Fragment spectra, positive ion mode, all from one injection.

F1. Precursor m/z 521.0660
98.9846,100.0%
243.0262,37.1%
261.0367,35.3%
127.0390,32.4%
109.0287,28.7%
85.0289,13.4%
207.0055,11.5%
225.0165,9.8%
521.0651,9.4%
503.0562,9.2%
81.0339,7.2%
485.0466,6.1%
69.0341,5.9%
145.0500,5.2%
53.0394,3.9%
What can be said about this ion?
Composition C12H27O18P2+; not identified further. Estimated probability 0.99. Retention time: 79 s.

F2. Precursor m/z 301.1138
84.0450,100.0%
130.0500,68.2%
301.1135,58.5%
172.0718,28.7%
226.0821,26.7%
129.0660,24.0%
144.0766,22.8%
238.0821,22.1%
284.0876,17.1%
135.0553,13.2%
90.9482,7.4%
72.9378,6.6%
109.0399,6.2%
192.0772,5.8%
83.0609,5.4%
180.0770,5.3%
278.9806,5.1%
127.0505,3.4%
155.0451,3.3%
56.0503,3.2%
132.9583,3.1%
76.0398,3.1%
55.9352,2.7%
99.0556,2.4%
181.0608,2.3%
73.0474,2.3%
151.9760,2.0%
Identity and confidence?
Ion C11H17N4O6+, likely [M+H]+ of C11H16N4O6; structure open. Likely class: Carboxylic acids and derivatives. Estimated probability 0.84. Retention time: 63 s.
Ranked candidates for C11H16N4O6 [M+H]+: N#CCC(NC(=O)CCC(N)C(=O)O)C(=O)NCC(=O)O (in silico): 0.11; something else: 0.89

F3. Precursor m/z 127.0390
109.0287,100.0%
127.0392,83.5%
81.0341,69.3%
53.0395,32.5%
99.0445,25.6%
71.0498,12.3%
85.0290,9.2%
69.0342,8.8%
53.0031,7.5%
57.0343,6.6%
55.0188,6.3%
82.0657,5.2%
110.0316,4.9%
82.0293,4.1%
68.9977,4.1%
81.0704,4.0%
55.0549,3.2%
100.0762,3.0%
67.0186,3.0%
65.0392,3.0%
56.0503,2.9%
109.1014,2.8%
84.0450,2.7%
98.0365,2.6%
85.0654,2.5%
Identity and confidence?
Composition C6H7O3+; not identified further. May be an in-source fragment. Estimated probability 1.00. Retention time: 79 s.

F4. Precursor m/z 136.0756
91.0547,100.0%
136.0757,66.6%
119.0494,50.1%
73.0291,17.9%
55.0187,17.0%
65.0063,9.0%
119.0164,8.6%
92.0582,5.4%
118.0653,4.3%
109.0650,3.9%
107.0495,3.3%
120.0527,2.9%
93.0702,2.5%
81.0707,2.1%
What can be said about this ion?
Composition C8H10NO+; not identified further. May be an in-source fragment. Estimated probability 1.00. Retention time: 71 s.

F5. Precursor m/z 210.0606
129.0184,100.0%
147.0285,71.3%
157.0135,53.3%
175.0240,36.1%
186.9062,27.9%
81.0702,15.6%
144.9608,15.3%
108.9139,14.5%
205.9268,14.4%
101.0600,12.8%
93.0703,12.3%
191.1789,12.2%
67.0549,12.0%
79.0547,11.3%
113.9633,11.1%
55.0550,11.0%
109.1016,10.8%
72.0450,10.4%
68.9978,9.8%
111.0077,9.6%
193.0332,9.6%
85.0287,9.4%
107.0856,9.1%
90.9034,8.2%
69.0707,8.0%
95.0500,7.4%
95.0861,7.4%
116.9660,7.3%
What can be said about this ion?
Composition C6H12NO7+; not identified further. Estimated probability 1.00. Retention time: 91 s.

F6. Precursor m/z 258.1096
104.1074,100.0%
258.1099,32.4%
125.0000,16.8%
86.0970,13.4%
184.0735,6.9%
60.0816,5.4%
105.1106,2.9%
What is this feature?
Unknown. Retention time: 49 s.

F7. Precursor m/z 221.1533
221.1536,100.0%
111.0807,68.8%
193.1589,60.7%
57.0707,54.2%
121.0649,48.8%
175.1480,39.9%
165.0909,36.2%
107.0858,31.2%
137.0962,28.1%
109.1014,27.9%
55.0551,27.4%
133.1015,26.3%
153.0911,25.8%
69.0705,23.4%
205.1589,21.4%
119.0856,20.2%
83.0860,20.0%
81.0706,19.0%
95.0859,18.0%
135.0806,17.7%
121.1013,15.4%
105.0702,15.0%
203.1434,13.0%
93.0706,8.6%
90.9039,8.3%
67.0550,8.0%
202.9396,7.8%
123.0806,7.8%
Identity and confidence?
Composition C14H21O2+; not identified further. Estimated probability 1.00. Retention time: 90 s.

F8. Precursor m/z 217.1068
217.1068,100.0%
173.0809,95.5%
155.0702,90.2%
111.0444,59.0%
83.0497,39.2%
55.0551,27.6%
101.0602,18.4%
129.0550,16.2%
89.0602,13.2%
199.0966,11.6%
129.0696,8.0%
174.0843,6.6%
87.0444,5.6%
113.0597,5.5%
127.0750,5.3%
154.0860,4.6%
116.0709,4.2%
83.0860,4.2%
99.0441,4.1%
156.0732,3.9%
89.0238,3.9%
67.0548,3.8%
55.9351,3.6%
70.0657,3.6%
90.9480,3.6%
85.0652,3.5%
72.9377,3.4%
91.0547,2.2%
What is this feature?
Assigned ions: 173.0809 C8H13O4+, 155.0702 C8H11O3+, 111.0444 C6H7O2+, 101.0602 C5H9O2+, 83.0497 C5H7O+, 55.0551 C4H7+. Composition C10H17O5+; not identified further. Estimated probability 0.99. Retention time: 63 s.

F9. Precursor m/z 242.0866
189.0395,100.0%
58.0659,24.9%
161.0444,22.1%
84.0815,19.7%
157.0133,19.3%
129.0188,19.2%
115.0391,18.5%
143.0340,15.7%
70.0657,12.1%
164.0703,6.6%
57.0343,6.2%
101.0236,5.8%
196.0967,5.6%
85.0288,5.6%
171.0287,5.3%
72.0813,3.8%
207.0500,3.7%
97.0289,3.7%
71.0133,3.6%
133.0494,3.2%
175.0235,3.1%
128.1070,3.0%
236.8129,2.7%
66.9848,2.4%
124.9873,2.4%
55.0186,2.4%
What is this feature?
Fragments: 189.0395 C7H9O6+, 161.0444 C6H9O5+, 157.0133 C6H5O5+. Composition C7H16NO8+; not identified further. Estimated probability 1.00. Retention time: 57 s.

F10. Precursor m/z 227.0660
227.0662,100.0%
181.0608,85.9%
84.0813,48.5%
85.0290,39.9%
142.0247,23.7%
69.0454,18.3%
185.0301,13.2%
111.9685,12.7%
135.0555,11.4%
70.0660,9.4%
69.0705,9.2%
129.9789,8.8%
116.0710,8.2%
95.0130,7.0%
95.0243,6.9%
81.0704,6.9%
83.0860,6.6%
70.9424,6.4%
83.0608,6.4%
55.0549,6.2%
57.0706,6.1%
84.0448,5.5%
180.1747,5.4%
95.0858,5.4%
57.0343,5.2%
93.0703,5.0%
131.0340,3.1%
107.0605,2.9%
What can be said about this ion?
Composition C9H11N2O5+; not identified further. Estimated probability 0.94. Retention time: 67 s.

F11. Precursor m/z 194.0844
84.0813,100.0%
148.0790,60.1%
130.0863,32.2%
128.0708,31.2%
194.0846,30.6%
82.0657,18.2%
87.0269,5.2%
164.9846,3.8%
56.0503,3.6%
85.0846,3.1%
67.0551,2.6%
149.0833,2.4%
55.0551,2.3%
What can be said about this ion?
Fragments: 148.0790 C6H14NOS+, 130.0863 C6H12NO2+, 84.0813 C5H10N+. Ion C7H16NO3S+, likely [M+H]+ of C7H15NO3S; structure open. Estimated probability 0.89. Retention time: 53 s.

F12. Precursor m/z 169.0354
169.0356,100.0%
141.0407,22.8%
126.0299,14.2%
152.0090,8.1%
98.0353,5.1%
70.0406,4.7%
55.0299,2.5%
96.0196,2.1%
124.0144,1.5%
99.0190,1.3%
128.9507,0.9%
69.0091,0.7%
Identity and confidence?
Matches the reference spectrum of Uric acid. Formula C5H4N4O3, ion [M+H]+, structure O=c1[nH]c(=O)c2[nH]c(=O)[nH]c2[nH]1. Retention time: 67 s.

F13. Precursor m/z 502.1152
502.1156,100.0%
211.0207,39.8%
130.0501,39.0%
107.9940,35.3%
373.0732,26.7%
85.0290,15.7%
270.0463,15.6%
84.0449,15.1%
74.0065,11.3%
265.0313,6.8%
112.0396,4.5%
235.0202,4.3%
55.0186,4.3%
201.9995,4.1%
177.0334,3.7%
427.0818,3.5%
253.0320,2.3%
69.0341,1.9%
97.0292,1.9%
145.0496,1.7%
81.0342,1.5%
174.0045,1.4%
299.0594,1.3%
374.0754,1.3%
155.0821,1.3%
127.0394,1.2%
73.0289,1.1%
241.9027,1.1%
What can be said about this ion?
Ion C16H28N3O11S2+, likely [M+H]+ of C16H27N3O11S2; structure open. Likely class: Carboxylic acids and derivatives. Estimated probability 0.97. Retention time: 69 s.
Ranked candidates for C16H27N3O11S2 [M+H]+: NC(CCC(=O)NC(CSSC1OC(CO)C(O)C(O)C1O)C(=O)NCC(=O)O)C(=O)O (in silico): 0.22; something else: 0.78

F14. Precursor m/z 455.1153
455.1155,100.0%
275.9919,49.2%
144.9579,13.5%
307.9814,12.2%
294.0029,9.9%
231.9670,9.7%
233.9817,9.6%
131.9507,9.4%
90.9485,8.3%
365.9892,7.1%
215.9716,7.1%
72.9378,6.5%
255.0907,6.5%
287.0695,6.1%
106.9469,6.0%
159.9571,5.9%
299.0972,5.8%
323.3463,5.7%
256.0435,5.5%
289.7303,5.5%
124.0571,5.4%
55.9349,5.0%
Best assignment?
Unknown. Retention time: 55 s.

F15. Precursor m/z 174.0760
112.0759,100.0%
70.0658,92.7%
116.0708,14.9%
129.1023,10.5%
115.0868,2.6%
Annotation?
Composition C7H12NO4+; not identified further. Estimated probability 0.98. Retention time: 53 s.

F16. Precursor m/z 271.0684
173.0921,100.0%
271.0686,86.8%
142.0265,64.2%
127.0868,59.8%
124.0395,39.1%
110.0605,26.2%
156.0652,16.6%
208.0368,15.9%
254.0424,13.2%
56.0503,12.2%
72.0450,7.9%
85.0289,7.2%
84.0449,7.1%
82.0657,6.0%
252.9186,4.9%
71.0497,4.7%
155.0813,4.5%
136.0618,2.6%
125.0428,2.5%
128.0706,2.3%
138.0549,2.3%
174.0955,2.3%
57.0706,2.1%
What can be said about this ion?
Peaks explained: 208.0368 C6H11NO5P+, 173.0921 C7H13N2O3+, 142.0265 C2H9NO4P+, 127.0868 C6H11N2O+, 124.0395 C6H6NO2+, 110.0605 C6H8NO+. Ion C7H16N2O7P+, likely [M+H]+ of C7H15N2O7P; structure open. Estimated probability 0.97. Retention time: 73 s.
Ranked candidates for C7H15N2O7P [M+H]+: NC(CCC(=O)NCCOP(=O)(O)O)C(=O)O (in silico): 0.18; NC(=O)CCC(NCCOP(=O)(O)O)C(=O)O (in silico): 0.04; something else: 0.78

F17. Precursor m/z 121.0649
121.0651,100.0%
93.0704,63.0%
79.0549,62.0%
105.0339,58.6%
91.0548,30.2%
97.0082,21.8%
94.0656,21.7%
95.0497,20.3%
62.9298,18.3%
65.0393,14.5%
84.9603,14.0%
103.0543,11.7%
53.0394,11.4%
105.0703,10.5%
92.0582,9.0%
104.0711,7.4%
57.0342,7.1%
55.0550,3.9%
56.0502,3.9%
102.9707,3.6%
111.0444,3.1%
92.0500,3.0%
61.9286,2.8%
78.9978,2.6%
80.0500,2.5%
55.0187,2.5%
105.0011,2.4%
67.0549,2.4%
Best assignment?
Main product ions: 105.0339 C7H5O+, 93.0704 C7H9+, 91.0548 C7H7+, 79.0549 C6H7+. Composition C8H9O+; not identified further. Estimated probability 0.99. Retention time: 105 s.

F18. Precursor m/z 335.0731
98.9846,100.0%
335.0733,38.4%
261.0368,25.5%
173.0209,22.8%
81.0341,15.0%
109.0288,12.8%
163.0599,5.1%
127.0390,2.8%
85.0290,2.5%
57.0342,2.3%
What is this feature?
Assigned ions: 261.0368 C6H14O9P+, 173.0209 C3H10O6P+, 98.9846 H4O4P+, 81.0341 C5H5O+. Ion C9H20O11P+, likely [M+H]+ of C9H19O11P; structure open. Estimated probability 1.00. Retention time: 79 s.
Ranked candidates for C9H19O11P [M+H]+: Glycerylphosphoinositol, O=P(O)(OCC(O)CO)OC1C(O)C(O)C(O)C(O)C1O: 0.39; O=P(O)(OCC(O)CO)OC1OC(CO)C(O)C(O)C1O: 0.04; O=P(O)(OC(CO)CO)OC1C(O)C(O)C(O)C(O)C1O (in silico): 0.03; something else: 0.54

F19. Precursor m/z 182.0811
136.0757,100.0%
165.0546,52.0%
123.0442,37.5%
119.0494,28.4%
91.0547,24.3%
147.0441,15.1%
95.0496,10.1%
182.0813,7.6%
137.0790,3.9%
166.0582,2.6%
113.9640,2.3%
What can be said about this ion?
Putatively Tyrosine (C9H11NO3, [M+H]+): c1cc(O)ccc1CC(N)C(=O)O Isomers are not excluded. Retention time: 71 s.

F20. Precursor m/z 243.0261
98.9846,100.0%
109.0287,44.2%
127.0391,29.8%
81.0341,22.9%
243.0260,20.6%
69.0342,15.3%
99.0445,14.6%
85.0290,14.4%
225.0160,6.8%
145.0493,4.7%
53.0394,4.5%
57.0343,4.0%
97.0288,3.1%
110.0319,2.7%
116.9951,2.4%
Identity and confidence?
Main product ions: 109.0287 C6H5O2+, 98.9846 H4O4P+. Composition C6H12O8P+; not identified further. Likely class: Organooxygen compounds. Estimated probability 1.00. Retention time: 79 s.

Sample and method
Run type: pooled QC
Dataset: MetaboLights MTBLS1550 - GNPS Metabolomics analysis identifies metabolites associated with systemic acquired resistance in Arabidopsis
